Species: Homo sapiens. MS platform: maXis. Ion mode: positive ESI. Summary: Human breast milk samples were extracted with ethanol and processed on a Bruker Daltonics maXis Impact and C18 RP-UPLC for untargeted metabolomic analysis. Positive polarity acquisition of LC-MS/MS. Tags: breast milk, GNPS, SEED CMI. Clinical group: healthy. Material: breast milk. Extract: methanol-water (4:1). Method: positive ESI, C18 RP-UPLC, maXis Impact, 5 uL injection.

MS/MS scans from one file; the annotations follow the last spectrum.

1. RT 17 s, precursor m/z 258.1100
86.097 [11] C5H12N+
98.984 [21] H4O4P+
104.107 [37] C5H14NO+ choline
124.999 [100] C2H6O4P+
126.002 [5]
143.010 [4]
166.062 [9]
184.073 [68] C5H15NO4P+ phosphocholine head group
185.075 [5]
2. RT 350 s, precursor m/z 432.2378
91.059 [6]
107.086 [39] C8H11+
108.089 [9]
111.045 [22] C6H7O2+
119.085 [80] C9H11+
120.089 [7]
133.064 [12] C9H9O+
135.081 [100] C9H11O+
136.085 [16]
178.024 [6]
211.059 [6] C10H11O5+
238.984 [6]
249.966 [6]
290.908 [6]
290.983 [6]
306.957 [6]
340.314 [7]
342.887 [6]
3. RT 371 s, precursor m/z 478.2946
91.053 [8] C7H7+
95.086 [9] C7H11+
109.101 [10] C8H13+
117.139 [8]
119.086 [8] C9H11+
121.100 [10]
123.116 [11] C9H15+
125.132 [10] C9H17+
151.018 [7]
153.014 [7]
165.084 [7]
263.228 [7]
279.046 [7]
306.279 [17] C20H36NO+
337.274 [100] C21H37O3+
338.279 [23]
339.282 [7]
432.137 [7]

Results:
1 (258.1100): C8H20NO6P, seen as [M+H]+. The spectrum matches Glycero-3-phosphocholine, C[N+](C)(C)CCOP(=O)([O-])OCC(O)CO (MSI level 2). Class: Glycerophospholipids.
2 (432.2378): The ion is C24H34NO6+.
3 (478.2946): LPE 18:2, C23H44NO7P, [M+H]+; lysophosphatidylethanolamine by its class-specific fragments.
